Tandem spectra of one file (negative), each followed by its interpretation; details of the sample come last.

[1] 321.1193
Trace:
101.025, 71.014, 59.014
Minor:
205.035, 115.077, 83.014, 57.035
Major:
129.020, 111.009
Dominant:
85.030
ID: Composition C13H21O9-; not identified further. Collision energy 27.5.
Fragment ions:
- 57.035 = C3H5O-
- 59.014 = C2H3O2-
- 71.014 = C3H3O2-
- 83.014 = C4H3O2-
- 85.030 = C4H5O2-
- 101.025 = C4H5O3-
- 111.009 = C5H3O3-
- 115.077 = C6H11O2-
- 129.020 = C5H5O4-
- 205.035 = C7H9O7-

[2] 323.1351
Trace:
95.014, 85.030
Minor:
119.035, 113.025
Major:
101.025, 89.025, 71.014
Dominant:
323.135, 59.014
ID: Composition C13H23O9-; not identified further. Collision energy 27.5.
Fragment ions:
- 59.014 = C2H3O2-
- 71.014 = C3H3O2-
- 85.030 = C4H5O2-
- 89.025 = C3H5O3-
- 95.014 = C5H3O2-
- 101.025 = C4H5O3-
- 113.025 = C5H5O3-
- 119.035 = C4H7O4-
- 323.135 = C13H23O9- (precursor)

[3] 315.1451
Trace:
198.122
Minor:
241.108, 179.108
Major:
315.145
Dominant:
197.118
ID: Composition C15H23O7-; not identified further. Collision energy 27.5.
Fragment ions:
- 179.108 = C11H15O2-
- 197.118 = C11H17O3-
- 241.108 = C12H17O5- (C3H6O2 lost)
- 315.145 = C15H23O7- (precursor)

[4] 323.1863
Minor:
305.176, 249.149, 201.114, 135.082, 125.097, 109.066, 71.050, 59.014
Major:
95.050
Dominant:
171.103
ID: Composition C18H27O5-; not identified further. Collision energy 27.5.
Fragment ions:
- 59.014 = C2H3O2-
- 71.050 = C4H7O-
- 95.050 = C6H7O-
- 109.066 = C7H9O-
- 125.097 = C8H13O-
- 135.082 = C9H11O-
- 171.103 = C9H15O3-
- 201.114 = C10H17O4-
- 249.149 = C15H21O3- (C3H6O2 lost)
- 305.176 = C18H25O4- (H2O lost)

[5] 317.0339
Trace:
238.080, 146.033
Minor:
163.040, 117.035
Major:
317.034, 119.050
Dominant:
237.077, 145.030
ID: Tentative composition C12H13O8S-. Collision energy 27.5.
Fragment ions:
- 117.035 = C8H5O-
- 119.050 = C8H7O-
- 145.030 = C9H5O2-
- 163.040 = C9H7O3-
- 237.077 = C12H13O5- (SO3 lost)
- 317.034 = C12H13O8S- (precursor)

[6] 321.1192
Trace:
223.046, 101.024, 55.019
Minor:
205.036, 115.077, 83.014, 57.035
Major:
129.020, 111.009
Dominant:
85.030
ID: Composition C13H21O9-; not identified further. Collision energy 27.5.
Fragment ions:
- 55.019 = C3H3O-
- 57.035 = C3H5O-
- 83.014 = C4H3O2-
- 85.030 = C4H5O2-
- 101.024 = C4H5O3-
- 111.009 = C5H3O3-
- 115.077 = C6H11O2-
- 129.020 = C5H5O4-
- 205.036 = C7H9O7-
- 223.046 = C7H11O8- (C6H10O lost)

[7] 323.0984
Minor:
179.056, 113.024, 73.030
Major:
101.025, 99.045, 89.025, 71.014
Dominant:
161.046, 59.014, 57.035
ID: Composition C12H19O10-; not identified further. Collision energy 27.5.
Fragment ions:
- 57.035 = C3H5O-
- 59.014 = C2H3O2-
- 71.014 = C3H3O2-
- 73.030 = C3H5O2-
- 89.025 = C3H5O3-
- 99.045 = C5H7O2-
- 101.025 = C4H5O3-
- 113.024 = C5H5O3-
- 161.046 = C6H9O5-
- 179.056 = C6H11O6-

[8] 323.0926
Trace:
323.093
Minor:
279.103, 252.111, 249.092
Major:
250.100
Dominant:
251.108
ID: Ion C19H15O5-, likely [M-H]- of C19H16O5; structure open. Collision energy 27.5.
Fragment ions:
- 249.092 = C17H13O2- (C2H2O3 lost)
- 250.100 = C17H14O2-•
- 251.108 = C17H15O2- (C2O3 lost)
- 279.103 = C18H15O3- (CO2 lost)
- 323.093 = C19H15O5- (precursor)

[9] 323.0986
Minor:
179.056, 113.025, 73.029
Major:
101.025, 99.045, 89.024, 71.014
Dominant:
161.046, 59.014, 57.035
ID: Composition C12H19O10-; not identified further. Collision energy 27.5.
Fragment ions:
- 57.035 = C3H5O-
- 59.014 = C2H3O2-
- 71.014 = C3H3O2-
- 73.029 = C3H5O2-
- 89.024 = C3H5O3-
- 99.045 = C5H7O2-
- 101.025 = C4H5O3-
- 113.025 = C5H5O3-
- 161.046 = C6H9O5-
- 179.056 = C6H11O6-

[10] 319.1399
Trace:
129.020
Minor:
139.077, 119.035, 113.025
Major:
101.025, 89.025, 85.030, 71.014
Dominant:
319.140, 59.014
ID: Composition C14H23O8-; not identified further. Collision energy 27.5.
Fragment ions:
- 59.014 = C2H3O2-
- 71.014 = C3H3O2-
- 85.030 = C4H5O2-
- 89.025 = C3H5O3-
- 101.025 = C4H5O3-
- 113.025 = C5H5O3-
- 119.035 = C4H7O4-
- 129.020 = C5H5O4-
- 139.077 = C8H11O2-
- 319.140 = C14H23O8- (precursor)

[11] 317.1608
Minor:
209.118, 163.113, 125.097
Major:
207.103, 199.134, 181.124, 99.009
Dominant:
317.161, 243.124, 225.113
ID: Composition C15H25O7-; not identified further. Collision energy 27.5.
Fragment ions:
- 99.009 = C4H3O3-
- 125.097 = C8H13O-
- 163.113 = C11H15O-
- 181.124 = C11H17O2-
- 199.134 = C11H19O3-
- 207.103 = C12H15O3-
- 209.118 = C12H17O3-
- 225.113 = C12H17O4- (C3H8O3 lost)
- 243.124 = C12H19O5- (C3H6O2 lost)
- 317.161 = C15H25O7- (precursor)

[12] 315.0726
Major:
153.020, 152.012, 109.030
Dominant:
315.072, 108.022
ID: Ion C13H15O9-, likely [M-H]- of C13H16O9; structure open. Collision energy 27.5.
Fragment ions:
- 108.022 = C6H4O2-•
- 109.030 = C6H5O2-
- 152.012 = C7H4O4-•
- 153.020 = C7H5O4-
- 315.072 = C13H15O9- (precursor)
Candidates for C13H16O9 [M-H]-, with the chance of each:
- gentisic acid 5-O-beta-glucoside, O=C(O)c1cc(OC2OC(CO)C(O)C(O)C2O)ccc1O 15%
- Protocatechuic acid 4-O-beta-glucoside, O=C(O)c1ccc(OC2OC(CO)C(O)C(O)C2O)c(O)c1 4%
- 2,3-dihydroxybenzoic acid 3-O-glucoside, O=C(O)c1cccc(OC2OC(CO)C(O)C(O)C2O)c1O 3%
- 2,5-dihydroxybenzoic acid 2-O-glucoside, O=C(O)c1cc(O)ccc1OC1OC(CO)C(O)C(O)C1O 3%
- other 75%

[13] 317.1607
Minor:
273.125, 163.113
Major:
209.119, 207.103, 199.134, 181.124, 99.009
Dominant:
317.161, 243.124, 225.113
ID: Composition C15H25O7-; not identified further. Collision energy 27.5.
Fragment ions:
- 99.009 = C4H3O3-
- 163.113 = C11H15O-
- 181.124 = C11H17O2-
- 199.134 = C11H19O3-
- 207.103 = C12H15O3-
- 209.119 = C12H17O3-
- 225.113 = C12H17O4- (C3H8O3 lost)
- 243.124 = C12H19O5- (C3H6O2 lost)
- 317.161 = C15H25O7- (precursor)

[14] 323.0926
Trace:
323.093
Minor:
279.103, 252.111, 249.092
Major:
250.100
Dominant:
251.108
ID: Ion C19H15O5-, likely [M-H]- of C19H16O5; structure open. Collision energy 27.5.
Fragment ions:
- 249.092 = C17H13O2- (C2H2O3 lost)
- 250.100 = C17H14O2-•
- 251.108 = C17H15O2- (C2O3 lost)
- 279.103 = C18H15O3- (CO2 lost)
- 323.093 = C19H15O5- (precursor)

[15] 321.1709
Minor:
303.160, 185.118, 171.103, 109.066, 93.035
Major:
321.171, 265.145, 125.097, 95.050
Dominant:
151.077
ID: Ion C18H25O5-, likely [M-H]- of C18H26O5; structure open. Collision energy 27.5.
Fragment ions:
- 93.035 = C6H5O-
- 95.050 = C6H7O-
- 109.066 = C7H9O-
- 125.097 = C8H13O-
- 151.077 = C9H11O2-
- 171.103 = C9H15O3-
- 185.118 = C10H17O3-
- 265.145 = C15H21O4- (C3H4O lost)
- 321.171 = C18H25O5- (precursor)

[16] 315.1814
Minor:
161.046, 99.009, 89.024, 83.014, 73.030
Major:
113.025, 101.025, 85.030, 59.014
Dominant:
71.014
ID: Ion C16H27O6-, likely [M-H]- of C16H28O6; structure open. Likely class: Prenol lipids. Collision energy 27.5.
Fragment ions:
- 59.014 = C2H3O2-
- 71.014 = C3H3O2-
- 73.030 = C3H5O2-
- 83.014 = C4H3O2-
- 85.030 = C4H5O2-
- 89.024 = C3H5O3-
- 99.009 = C4H3O3-
- 101.025 = C4H5O3-
- 113.025 = C5H5O3-
- 161.046 = C6H9O5-
Candidates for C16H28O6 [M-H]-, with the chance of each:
- CC1=CCC(C(C)(C)OC2OC(CO)C(O)C(O)C2O)CC1 5%
- CC1(C)C2CCC1(C)C(OC1OC(CO)C(O)C(O)C1O)C2 4%
- Perilloside C, C=C(C)C1CCC(COC2OC(CO)C(O)C(O)C2O)CC1 4%
- Geranyl beta-D-glucopyranoside, CC(C)=CCCC(C)=CCOC1OC(CO)C(O)C(O)C1O 4%
- other 83%

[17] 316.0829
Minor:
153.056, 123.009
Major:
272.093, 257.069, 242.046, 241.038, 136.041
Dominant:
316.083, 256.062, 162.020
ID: Composition C16H14NO6-; not identified further. Collision energy 27.5.
Fragment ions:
- 136.041 = C7H6NO2-
- 153.056 = C8H9O3-
- 241.038 = C13H7NO4-•
- 242.046 = C13H8NO4- (C3H6O2 lost)
- 256.062 = C14H10NO4- (C2H4O2 lost)
- 257.069 = C14H11NO4-•
- 272.093 = C15H14NO4- (CO2 lost)
- 316.083 = C16H14NO6- (precursor)

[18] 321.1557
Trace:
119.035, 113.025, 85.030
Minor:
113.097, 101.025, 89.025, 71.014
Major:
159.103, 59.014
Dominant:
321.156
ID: Ion C14H25O8-, likely [M-H]- of C14H26O8; structure open. Collision energy 27.5.
Fragment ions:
- 59.014 = C2H3O2-
- 71.014 = C3H3O2-
- 85.030 = C4H5O2-
- 89.025 = C3H5O3-
- 101.025 = C4H5O3-
- 113.025 = C5H5O3-
- 113.097 = C7H13O-
- 119.035 = C4H7O4-
- 159.103 = C8H15O3-
- 321.156 = C14H25O8- (precursor)
Candidates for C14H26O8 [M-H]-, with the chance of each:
- CCCCCCC(OC1OC(CO)C(O)C(O)C1O)C(=O)O (in silico) 16%
- other 84%

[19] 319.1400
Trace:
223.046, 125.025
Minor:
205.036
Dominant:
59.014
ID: Level 3: related to the [M+CH3COO]- ion of 4,4-dimethyl-3-[(2S,3R,4S,5S,6R)-3,4,5-trihydroxy-6-(hydroxymethyl)oxan-2-yl]oxyoxolan-2-one, CC1(C)COC(=O)C1OC1OC(CO)C(O)C(O)C1O, with -O2 (-31.9898 Da). That gives C12H20O6 ([M+CH3COO]-). Reads as two oxygens fewer. The formula is firmer than the structure. Collision energy 27.5.
Fragment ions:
- 59.014 = C2H3O2-

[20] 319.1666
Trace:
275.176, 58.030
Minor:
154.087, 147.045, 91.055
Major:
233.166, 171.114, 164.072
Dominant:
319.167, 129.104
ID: Composition C17H23N2O4-; not identified further. Collision energy 27.5.
Fragment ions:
- 58.030 = C2H4NO-
- 91.055 = C7H7-
- 129.104 = C6H13N2O-
- 147.045 = C9H7O2-
- 154.087 = C8H12NO2-
- 164.072 = C9H10NO2-
- 171.114 = C8H15N2O2-
- 233.166 = C14H21N2O- (C3H2O3 lost)
- 319.167 = C17H23N2O4- (precursor)

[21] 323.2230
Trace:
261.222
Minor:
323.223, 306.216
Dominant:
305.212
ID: Ion C19H31O4-, likely [M-H]- of C19H32O4; structure open. Collision energy 27.5.
Fragment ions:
- 305.212 = C19H29O3- (H2O lost)
- 323.223 = C19H31O4- (precursor)

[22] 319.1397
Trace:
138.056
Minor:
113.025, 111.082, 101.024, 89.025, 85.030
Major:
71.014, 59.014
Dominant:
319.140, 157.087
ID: Ion C14H23O8-, likely [M-H]- of C14H24O8; structure open. Collision energy 27.5.
Fragment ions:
- 59.014 = C2H3O2-
- 71.014 = C3H3O2-
- 85.030 = C4H5O2-
- 89.025 = C3H5O3-
- 101.024 = C4H5O3-
- 111.082 = C7H11O-
- 113.025 = C5H5O3-
- 157.087 = C8H13O3-
- 319.140 = C14H23O8- (precursor)
Candidates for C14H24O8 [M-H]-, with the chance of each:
- O=C(O)C(OC1OC(CO)C(O)C(O)C1O)C1CCCCC1 (in silico) 9%
- C=CCCCCC(OC1OC(CO)C(O)C(O)C1O)C(=O)O (in silico) 3%
- other 88%

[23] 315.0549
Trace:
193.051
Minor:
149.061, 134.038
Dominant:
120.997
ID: Ion C13H15O7S-, likely [M-H]- of C13H16O7S; structure open. Collision energy 27.5.
Fragment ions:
- 120.997 = C3H5O3S-
- 134.038 = C8H6O2-•
- 149.061 = C9H9O2-
- 193.051 = C10H9O4-
Candidates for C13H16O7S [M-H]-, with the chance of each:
- COc1cc(C(CC(=O)O)SCC(O)C(=O)O)ccc1O (in silico) 16%
- other 84%

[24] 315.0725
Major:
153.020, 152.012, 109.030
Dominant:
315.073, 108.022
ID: Ion C13H15O9-, likely [M-H]- of C13H16O9; structure open. Collision energy 27.5.
Fragment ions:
- 108.022 = C6H4O2-•
- 109.030 = C6H5O2-
- 152.012 = C7H4O4-•
- 153.020 = C7H5O4-
- 315.073 = C13H15O9- (precursor)
Candidates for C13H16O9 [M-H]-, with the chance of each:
- gentisic acid 5-O-beta-glucoside, O=C(O)c1cc(OC2OC(CO)C(O)C(O)C2O)ccc1O 15%
- Protocatechuic acid 4-O-beta-glucoside, O=C(O)c1ccc(OC2OC(CO)C(O)C(O)C2O)c(O)c1 4%
- 2,3-dihydroxybenzoic acid 3-O-glucoside, O=C(O)c1cccc(OC2OC(CO)C(O)C(O)C2O)c1O 3%
- 2,5-dihydroxybenzoic acid 2-O-glucoside, O=C(O)c1cc(O)ccc1OC1OC(CO)C(O)C(O)C1O 3%
- other 75%

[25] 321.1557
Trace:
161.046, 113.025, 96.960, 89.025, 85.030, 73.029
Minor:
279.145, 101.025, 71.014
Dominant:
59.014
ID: Ion C14H25O8-, likely [M-H]- of C14H26O8; structure open. Likely class: Fatty Acyls. Collision energy 27.5.
Fragment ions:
- 59.014 = C2H3O2-
- 71.014 = C3H3O2-
- 73.029 = C3H5O2-
- 85.030 = C4H5O2-
- 89.025 = C3H5O3-
- 101.025 = C4H5O3-
- 113.025 = C5H5O3-
- 161.046 = C6H9O5-
- 279.145 = C12H23O7- (C2H2O lost)

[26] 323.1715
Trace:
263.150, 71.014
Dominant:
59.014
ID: Composition C14H27O8-; not identified further. Collision energy 27.5.
Fragment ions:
- 59.014 = C2H3O2-
- 71.014 = C3H3O2-
- 263.150 = C12H23O6- (C2H4O2 lost)

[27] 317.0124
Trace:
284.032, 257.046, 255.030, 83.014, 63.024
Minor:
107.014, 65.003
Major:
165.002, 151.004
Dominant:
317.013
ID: Tentative composition C15H9O6S-. Collision energy 27.5.
Fragment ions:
- 63.024 = C5H3-
- 65.003 = C4HO-
- 83.014 = C4H3O2-
- 165.002 = C8H5O2S-
- 257.046 = C14H9O5- (COS lost)
- 284.032 = C15H8O6-•
- 317.013 = C15H9O6S- (precursor)

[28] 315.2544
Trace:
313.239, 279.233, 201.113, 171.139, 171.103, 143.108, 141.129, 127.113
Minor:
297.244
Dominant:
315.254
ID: [M-H]- of 9,10-Dihydroxystearic acid (C18H36O4); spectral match. CCCCCCCCC(O)C(O)CCCCCCCC(=O)O Shorthand FA 18:0;O2. Chain, branch and double-bond positions are not determined. Collision energy 27.5.
Fragment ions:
- 127.113 = C8H15O-
- 141.129 = C9H17O-
- 171.103 = C9H15O3-
- 171.139 = C10H19O2-
- 201.113 = C10H17O4-
- 279.233 = C18H31O2- (2 H2O lost)
- 297.244 = C18H33O3- (H2O lost)
- 315.254 = C18H35O4- (precursor)

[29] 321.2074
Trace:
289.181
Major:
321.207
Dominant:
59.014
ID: Ion C19H29O4-, likely [M-H]- of C19H30O4; structure open. Collision energy 27.5.
Fragment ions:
- 59.014 = C2H3O2-
- 321.207 = C19H29O4- (precursor)

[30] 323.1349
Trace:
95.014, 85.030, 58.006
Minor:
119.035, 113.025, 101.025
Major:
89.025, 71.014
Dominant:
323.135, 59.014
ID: Composition C13H23O9-; not identified further. Collision energy 27.5.
Fragment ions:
- 59.014 = C2H3O2-
- 71.014 = C3H3O2-
- 85.030 = C4H5O2-
- 89.025 = C3H5O3-
- 95.014 = C5H3O2-
- 101.025 = C4H5O3-
- 113.025 = C5H5O3-
- 119.035 = C4H7O4-
- 323.135 = C13H23O9- (precursor)

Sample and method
Species named by the depositors: Juncus setchuensis
MS platform: Q Exactive
Dataset: Reference metabolome of Juncus setchuensis, several tissues, redundant spectra removed
